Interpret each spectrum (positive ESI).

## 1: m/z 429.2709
[229.1553,999] [C11H21N2O3+]
[173.1284,589] [C8H17N2O2+]
[215.1394,310] [C10H19N2O3+]
[120.0817,209] [C8H10N+]
[86.0966,191] [C5H12N+]
[187.1438,184] [C9H19N2O2+]
[183.1502,183] [C10H19N2O+]
[185.1662,147]
[343.1667,142]
[201.1237,124] [C9H17N2O3+]
[129.1039,119]
[230.1583,114]
[136.0756,104] [C8H10NO+]
[213.1578,97]
C20H37N4O6+; most likely C20H36N4O6 as [M+H]+. No structure assigned. Estimated probability 0.94. Eluted at 3.7 min.
Structure candidates for C20H36N4O6 [M+H]+, most likely first: CCC(C)C(NC(=O)C1CCCN1C(=O)C(NC(=O)C(N)C(C)O)C(C)C)C(=O)O (in silico): 0.07 | CC(C)CC(NC(=O)C1CCCN1C(=O)C(NC(=O)C(N)C(C)O)C(C)C)C(=O)O (in silico): 0.06 | none of these: 0.87

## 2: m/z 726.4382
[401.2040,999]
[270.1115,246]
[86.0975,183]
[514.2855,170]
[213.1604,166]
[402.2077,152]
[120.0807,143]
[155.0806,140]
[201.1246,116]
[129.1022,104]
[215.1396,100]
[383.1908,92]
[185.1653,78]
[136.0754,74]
Unknown. Eluted at 4.3 min.

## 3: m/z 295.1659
[136.0759,999] [C8H10NO+]
[119.0492,247] [C8H7O+]
[91.0545,193] [C7H7+]
[137.0791,92]
H-Tyr-Leu-OH, CC(C)CC(NC(=O)C(N)Cc1ccc(O)cc1)C(=O)O or a close isomer (C15H22N2O4, [M+H]+). Class: Carboxylic acids and derivatives. Estimated probability 0.95. Eluted at 3.4 min.
Structure candidates for C15H22N2O4 [M+H]+, most likely first: H-Tyr-Leu-OH, CC(C)CC(NC(=O)C(N)Cc1ccc(O)cc1)C(=O)O: 0.41 | H-Tyr-Ile-OH, CCC(C)C(NC(=O)C(N)Cc1ccc(O)cc1)C(=O)O: 0.09 | none of these: 0.50

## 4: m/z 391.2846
[355.2632,999] [C24H35O2+]
[337.2529,770] [C24H33O+]
[159.1170,387] [C12H15+]
[376.2606,353] [C23H36O4+•]
[199.1483,300] [C15H19+]
[147.1174,251] [C11H15+]
[173.1326,247] [C13H17+]
[145.1014,242] [C11H13+]
[319.2426,237] [C24H31+]
[356.2671,225]
[213.1635,218] [C16H21+]
[161.1332,194] [C12H17+]
[338.2551,182]
[95.0858,163] [C7H11+]
C24H39O4+; most likely C24H38O4 as [M+H]+. No structure assigned. Class: Steroids and steroid derivatives. Estimated probability 0.77. Eluted at 5.9 min.
Structure candidates for C24H38O4 [M+H]+, most likely first: 3beta,6beta-Dihydroxychol-4-en-24-oic Acid, CC(CCC(=O)O)C1CCC2C3CC(O)C4=CC(O)CCC4(C)C3CCC12C: 0.06 | 3beta,7beta-Dihydroxychol-5-en-24-oic Acid, CC(CCC(=O)O)C1CCC2C3C(O)C=C4CC(O)CCC4(C)C3CCC12C: 0.06 | none of these: 0.88

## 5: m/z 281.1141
[120.0813,999] [C8H10N+ phenylalanine immonium]
[166.0863,173] [C9H12NO2+]
[175.0863,172] [C10H11N2O+]
[200.0706,162] [C12H10NO2+]
[130.0649,113] [C9H8N+]
[91.0553,80] [C7H7+ benzyl/tropylium]
[88.0387,77] [C3H6NO2+]
[172.0752,75] [C11H10NO+]
[103.0549,75] [C8H7+]
[182.0607,71] [C12H8NO+]
[121.0812,45]
[131.0504,44]
[149.0621,44]
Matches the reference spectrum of Asp-Phe. Formula C13H16N2O5, ion [M+H]+, structure NC(CC(=O)O)C(O)=NC(Cc1ccccc1)C(=O)O. Class: Organic acids and derivatives / Carboxylic acids and derivatives. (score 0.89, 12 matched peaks). Eluted at 2.6 min.

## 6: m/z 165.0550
[95.0494,999] [C6H7O+]
[123.0441,450] [C7H7O2+]
[91.0547,354] [C7H7+]
[119.0494,352] [C8H7O+]
[77.0391,189] [C6H5+]
[105.0445,93]
[120.0556,73]
[103.0550,69] [C8H7+]
[96.0525,48]
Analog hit: Tropic acid | O=C(O)C(CO)c1ccccc1 | [M+H-H2O]+ | delta +15.9949 | +O. (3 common, 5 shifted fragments) That gives C9H9O3+. Most simply an extra oxygen (hydroxylated or oxidized form), position undetermined. Treat the relationship as a lead only. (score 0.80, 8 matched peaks). Eluted at 0.8 min.

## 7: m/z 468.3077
[468.3075,999] [C24H42N3O6+ precursor]
[110.0714,439] [C5H8N3+]
[156.0772,360] [C6H10N3O2+]
[422.3028,289] [C23H40N3O4+]
[423.3045,82]
[424.3151,50]
[109.1016,37]
[95.0609,29] [C5H7N2+]
[112.0879,28] [C5H10N3+]
[111.0752,28]
[157.0789,23]
[310.1190,21]
[277.2156,18]
[404.2922,18]
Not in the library, but it fragments like *NC(Cc1cnc[nH]1)C(=O)O with * = one 13:1 alkyl chain offset by +132.0423 = +C5H8O4. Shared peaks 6, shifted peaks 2. Likely C24H41N3O6, observed as [M+H]+. The formula is firmer than the structure. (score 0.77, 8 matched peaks). Eluted at 4.4 min.

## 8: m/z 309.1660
[84.0809,999] [C5H10N+]
[128.0708,928] [C6H10NO2+]
[225.1239,834] [C11H17N2O3+]
[130.0862,655] [C6H12NO2+]
[273.1445,337] [C12H21N2O5+]
[180.1025,150] [C10H14NO2+]
[210.1122,135]
[82.0655,116] [C5H8N+]
[228.1224,98]
[110.0603,89] [C6H8NO+]
[255.1352,89] [C12H19N2O4+]
[144.0654,86] [C6H10NO3+]
[194.1172,82] [C11H16NO2+]
[164.1071,77] [C10H14NO+]
Level 3: C12H24N2O7 | [M+H]+ | fructosyl-lysine or isomer | NC(CCCCNCC(=O)C(O)C(O)C(O)CO)C(=O)O. Belongs to Carboxylic acids and derivatives. Eluted at 0.5 min.

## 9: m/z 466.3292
[294.3162,999] [C20H40N+]
[312.3255,253] [C20H42NO+]
[295.3199,247]
[466.3298,90] [C23H49NO6P+ precursor]
[313.3315,85]
[155.0115,64] [C3H8O5P+]
[392.2922,56] [C20H43NO4P+]
[448.3156,54]
C23H49NO6P+; most likely C23H48NO6P as [M+H]+. No structure assigned. Class: Glycerophospholipids. Estimated probability 0.98. Eluted at 7.3 min.
Structure candidates for C23H48NO6P [M+H]+, most likely first: CCCCCCCCC=CCCCCCCCCNCCOP(=O)(O)OCC(O)CO (in silico): 0.09 | none of these: 0.91

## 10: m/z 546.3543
[487.2797,999] [C23H45NaO7P+]
[104.1069,313] [C5H14NO+]
[146.9829,225] [C2H5NaO4P+]
[488.2823,224]
[546.3541,215] [C26H54NNaO7P+ precursor]
[341.3059,167] [C21H41O3+]
[489.2856,79]
[207.9975,50]
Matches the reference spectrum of LPC 18:0: C26H54NO7P, ion [M+Na]+. Belongs to lysophosphatidylcholine. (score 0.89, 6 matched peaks). Eluted at 7.2 min.

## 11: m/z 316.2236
[86.0972,999] [C5H12N+]
[199.1800,244] [C11H23N2O+]
[110.0712,199] [C5H8N3+]
[116.0716,194] [C5H10NO2+]
[129.1026,129] [C6H13N2O+]
[157.0747,112]
[120.0789,85]
[203.1396,84] [C9H19N2O3+]
[102.0545,74] [C4H8NO2+]
[84.0808,68] [C5H10N+]
[170.0644,60]
[87.1000,59]
[132.0803,56] [C9H10N+]
[130.0651,53] [C9H8N+]
C15H30N3O4+; most likely C15H29N3O4 as [M+H]+. No structure assigned. Estimated probability 0.98. Eluted at 3.2 min.
Structure candidates for C15H29N3O4 [M+H]+, most likely first: Leu-Leu-Ala, CC(C)CC(N)C(=O)NC(CC(C)C)C(=O)NC(C)C(=O)O: 0.06 | Leu-Ala-Leu, CC(C)CC(N)C(=O)NC(C)C(=O)NC(CC(C)C)C(=O)O: 0.05 | Leu-Ile-Ala, CCC(C)C(NC(=O)C(N)CC(C)C)C(=O)NC(C)C(=O)O: 0.04 | none of these: 0.85

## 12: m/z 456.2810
[200.1396,999] [C9H18N3O2+]
[86.0967,459] [C5H12N+]
[229.1539,395]
[228.1353,338] [C10H18N3O3+]
[183.1125,260] [C9H15N2O2+]
[155.1170,230]
[185.1646,153] [C10H21N2O+]
[141.1026,149] [C7H13N2O+]
[201.1230,146] [C9H17N2O3+]
[110.0718,127] [C5H8N3+]
[116.0707,125] [C5H10NO2+]
[201.1418,121]
[120.0803,99] [C8H10N+]
[136.0759,95] [C8H10NO+]
C21H38N5O6+; most likely C21H37N5O6 as [M+H]+. No structure assigned. Estimated probability 0.94. Eluted at 3.9 min.
Structure candidates for C21H37N5O6 [M+H]+, most likely first: CC(C)CC(NC(=O)C(N)CC(N)=O)C(=O)NC(CC(C)C)C(=O)N1CCCC1C(=O)O (in silico): 0.05 | CCC(C)C(NC(=O)C(N)CC(N)=O)C(=O)NC(CC(C)C)C(=O)N1CCCC1C(=O)O (in silico): 0.04 | CCC(C)C(NC(=O)C(CC(C)C)NC(=O)C(N)CC(N)=O)C(=O)N1CCCC1C(=O)O (in silico): 0.03 | none of these: 0.88

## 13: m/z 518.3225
[459.2497,999] [C21H41NaO7P+]
[104.1075,339] [C5H14NO+]
[460.2520,245]
[146.9820,227] [C2H5NaO4P+]
[313.2744,220] [C19H37O3+]
[184.0751,156]
[518.3210,136] [C24H50NNaO7P+ precursor]
[415.2251,45]
[314.2750,41]
Level 3: C24H50NO7P | [M+Na]+ | LPC 16:0 or isomer. Compound class: lysophosphatidylcholine. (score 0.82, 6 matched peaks). Eluted at 6.5 min.

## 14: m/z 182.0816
[91.0545,999] [C7H7+ benzyl/tropylium]
[119.0492,537] [C8H7O+]
[136.0759,485] [C8H10NO+ tyrosine immonium]
[95.0494,411] [C6H7O+ from *c1ccc(O)cc1]
[123.0443,391] [C7H7O2+]
[107.0493,177] [C7H7O+ hydroxybenzyl]
[92.0581,69]
[118.0648,58] [C8H8N+]
[147.0445,57] [C9H7O2+]
[120.0530,42]
Level 2: Tyrosine | C9H11NO3 | [M+H]+ | C(N)(Cc1ccc(O)cc1)C(=O)O. Compound class: Organic acids and derivatives / Carboxylic acids and derivatives. Eluted at 0.8 min.

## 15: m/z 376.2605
[376.2600,999] [C21H34N3O3+ precursor]
[302.1870,300] [C17H24N3O2+]
[292.2032,252] [C16H26N3O2+]
[209.1291,179] [C11H17N2O2+]
[293.1874,160] [C16H25N2O3+]
[275.1757,106] [C16H23N2O2+]
[303.1902,67]
[218.1293,62] [C12H16N3O+]
[208.1459,35]
[358.2486,33] [C21H32N3O2+]
[294.1906,30]
[125.0702,25] [C6H9N2O+]
[219.1130,22] [C12H15N2O2+]
[126.0550,18] [C6H8NO2+]
Ion formula C21H34N3O3+; adduct and structure open. Class: Benzene and substituted derivatives. Estimated probability 0.94. Eluted at 5.9 min.

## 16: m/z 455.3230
[229.1553,999] [C11H21N2O3+]
[86.0965,237] [C5H12N+]
[199.1821,148]
[230.1578,145]
[183.1497,121] [C10H19N2O+]
[200.1861,57]
[120.0815,49] [C8H10N+]
[227.1760,48] [C12H23N2O2+]
Ion formula C23H43N4O5+; adduct and structure open. Class: Polypeptides. Estimated probability 1.00. Eluted at 4.2 min.

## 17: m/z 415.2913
[199.1809,999] [C11H23N2O+]
[86.0969,993] [C5H12N+]
[227.1771,379]
[189.1244,265] [C8H17N2O3+]
[239.1503,208] [C11H19N4O2+]
[110.0719,142] [C5H8N3+]
[87.1006,140]
[159.0911,121] [C10H11N2+]
[187.0845,119]
[141.1038,111]
[136.0759,106] [C8H10NO+]
[185.1278,95] [C9H17N2O2+]
[120.0806,94] [C8H10N+]
[157.1343,92] [C8H17N2O+]
C20H39N4O5+; most likely C20H38N4O5 as [M+H]+. No structure assigned. Class: Polypeptides. Estimated probability 0.96. Eluted at 4.0 min.

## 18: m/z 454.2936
[313.2742,999] [C19H37O3+]
[285.2423,796] [C17H33O3+]
[314.2760,341]
[155.0097,182] [C3H8O5P+]
[282.2819,155]
[283.2816,99]
[286.2477,83]
[95.0855,80] [C7H11+]
[109.1014,77] [C8H13+]
[81.0700,69] [C6H9+]
[229.2178,59]
[173.0154,55]
[239.2410,54]
[315.2761,51]
LPE 16:0, C21H44NO7P, [M+H]+; lysophosphatidylethanolamine by its class-specific fragments. Eluted at 6.4 min.

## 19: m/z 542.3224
[483.2482,999] [C23H41NaO7P+]
[104.1066,342] [C5H14NO+]
[484.2517,247]
[146.9819,230] [C2H5NaO4P+]
[337.2747,152] [C21H37O3+]
[542.3198,149] [C26H50NNaO7P+ precursor]
[184.0730,82]
[86.0983,69]
[487.2886,67]
[485.2556,41]
C26H50NNaO7P+; most likely C26H50NO7P as [M+Na]+. No structure assigned. Class: Glycerophospholipids. Estimated probability 0.99. Eluted at 6.3 min.

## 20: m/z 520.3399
[184.0738,999] [C5H15NO4P+]
[104.1072,227] [C5H14NO+]
[520.3396,139] [C26H51NO7P+ precursor]
[125.0000,64] [C2H6O4P+]
[185.0772,59]
[86.0970,49] [C5H12N+]
[502.3288,40] [C26H49NO6P+]
Lipid: LPC 18:2 (C26H50NO7P, [M+H]+). Eluted at 6.3 min.

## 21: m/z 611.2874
[611.2866,999] [C35H39N4O6+ precursor]
[567.2969,313] [C34H39N4O4+]
[538.2610,242] [C34H36NO5+]
[539.2599,130]
[568.2988,94]
[565.2791,80] [C34H37N4O4+]
[494.2714,64] [C33H36NO3+]
[537.2523,62] [C32H33N4O4+]
[465.2287,57] [C29H29N4O2+]
[466.2326,45] [C26H32N3O5+]
[551.2621,45]
[566.2859,42]
[495.2690,39]
[421.2399,28]
C35H39N4O6+; most likely C35H38N4O6 as [M+H]+. No structure assigned. Class: Tetrapyrroles and derivatives. Estimated probability 0.96. Eluted at 6.9 min.

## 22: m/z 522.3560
[184.0742,999] [C5H15NO4P+]
[104.1073,226] [C5H14NO+]
[522.3557,180] [C26H53NO7P+ precursor]
[124.9995,69] [C2H6O4P+]
[86.0974,60] [C5H12N+]
[185.0778,60]
[504.3449,54] [C26H51NO6P+]
[339.2914,52] [C21H39O3+]
Fragments are those of a lysophosphatidylcholine. Mass fits LPC 18:1, C26H52NO7P, as [M+H]+. Eluted at 6.7 min.

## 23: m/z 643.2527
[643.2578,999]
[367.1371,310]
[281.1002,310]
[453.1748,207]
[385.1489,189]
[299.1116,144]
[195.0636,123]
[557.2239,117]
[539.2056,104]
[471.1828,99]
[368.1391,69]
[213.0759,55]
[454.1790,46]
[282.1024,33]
Unknown. Eluted at 5.6 min.

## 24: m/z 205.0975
[118.0654,999] [C8H8N+ from *c1c[nH]c2ccccc12]
[146.0600,919] [C9H8NO+]
[144.0800,426]
[143.0728,401] [C10H9N+•]
[132.0811,265] [C9H10N+ from *Cc1c[nH]c2ccccc12]
[170.0603,201] [C11H8NO+]
[142.0656,187] [C10H8N+]
[130.0654,179] [C9H8N+ indolylmethyl (quinolinium)]
[115.0543,173] [C9H7+]
[159.0919,162] [C10H11N2+ tryptophan immonium]
[117.0583,140] [C8H7N+•]
[188.0707,137] [C11H10NO2+]
[91.0546,79] [C7H7+]
[147.0630,78]
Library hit: Tryptophan; C11H12N2O2; [M+H]+; NC(Cc1c[nH]c2ccccc12)C(=O)O. Class: Organoheterocyclic compounds / Indoles and derivatives. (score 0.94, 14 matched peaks). Eluted at 2.5 min.

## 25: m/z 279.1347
[136.0757,999] [C8H10NO+]
[116.0702,282] [C5H10NO2+]
[119.0491,216] [C8H7O+]
[91.0538,164] [C7H7+]
[137.0787,83]
Level 3: C14H18N2O4 | [M+H]+ | tyrosyl-proline or isomer | NC(Cc1ccc(O)cc1)C(=O)N1CCCC1C(=O)O. (Organic acids and derivatives / Carboxylic acids and derivatives). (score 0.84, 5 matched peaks). Eluted at 2.2 min.

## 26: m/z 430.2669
[86.0968,999] [C5H12N+]
[197.1277,700] [C8H15N5O+•]
[196.1449,686] [C10H18N3O+]
[214.1555,596] [C10H20N3O2+]
[171.1132,264] [C8H15N2O2+]
[159.0916,256] [C10H11N2+]
[141.1035,254]
[201.1230,240] [C9H17N2O3+]
[224.1416,234] [C13H20O3+•]
[157.1343,232] [C8H17N2O+]
[143.1178,223] [C7H15N2O+]
[116.0706,202] [C5H10NO2+]
[120.0821,190]
[185.1641,189]
C19H36N5O6+; most likely C19H35N5O6 as [M+H]+. No structure assigned. Estimated probability 0.95. Eluted at 3.6 min.
Structure candidates for C19H35N5O6 [M+H]+, most likely first: CC(C)CC(NC(=O)C(N)CCC(N)=O)C(=O)NC(CC(C)C)C(=O)NCC(=O)O: 0.15 | none of these: 0.85

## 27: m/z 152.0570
[135.0303,999] [C5H3N4O+]
[110.0353,324] [C4H4N3O+]
[152.0572,182] [C5H6N5O+ precursor]
[107.0364,74]
[136.0324,65]
[128.0453,54]
[109.0516,45] [C4H5N4+]
[93.0085,41]
Putatively guanine (C5H5N5O, [M+H]+): Nc1nc(=O)c2[nH]cnc2[nH]1 Could also be Isoguanine (Nc1nc(=O)[nH]c2nc[nH]c12). Belongs to Organoheterocyclic compounds / Imidazopyrimidines. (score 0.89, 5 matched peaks). Eluted at 1.0 min.

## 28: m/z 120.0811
[103.0544,999] [C8H7+]
[91.0551,375] [C7H7+]
[77.0386,308] [C6H5+]
[95.0488,140]
[92.0563,134]
[104.0596,129]
[120.0815,127] [C8H10N+ precursor]
[105.0437,103]
[81.0333,103]
[118.0631,89]
[102.0461,84]
[106.0462,43]
Ion formula C8H10N+; adduct and structure open. Estimated probability 1.00. Eluted at 1.3 min.

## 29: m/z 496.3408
[184.0739,999] [C5H15NO4P+]
[104.1073,215] [C5H14NO+]
[496.3405,120] [C24H51NO7P+ precursor]
[185.0771,67]
[125.0000,66] [C2H6O4P+]
[86.0971,52] [C5H12N+]
[313.2745,42] [C19H37O3+]
Fragments are those of a lysophosphatidylcholine. Mass fits LPC 16:0, C24H50NO7P, as [M+H]+. Eluted at 6.5 min.

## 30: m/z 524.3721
[184.0738,999] [C5H15NO4P+]
[104.1073,242] [C5H14NO+]
[524.3721,149] [C26H55NO7P+ precursor]
[125.0005,73] [C2H6O4P+]
[341.3058,63] [C21H41O3+]
[185.0777,57]
[506.3610,47] [C26H53NO6P+]
[86.0970,43] [C5H12N+]
Level 3: LPC 18:0 | C26H54NO7P | [M+H]+. Eluted at 7.2 min.

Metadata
Organism or sample type: Kyphosus
MS platform: maXis
Study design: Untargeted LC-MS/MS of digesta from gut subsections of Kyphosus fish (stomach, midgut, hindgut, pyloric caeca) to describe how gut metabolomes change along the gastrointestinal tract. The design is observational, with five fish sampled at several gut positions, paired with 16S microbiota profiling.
Sample: extract: 50% MeOH/H2O; gut section: midgut 4; method: polar C18, ESI positive, DDA, maXis HD; material: gut digesta
Data set: Fishgut Samples from Kona June 2019
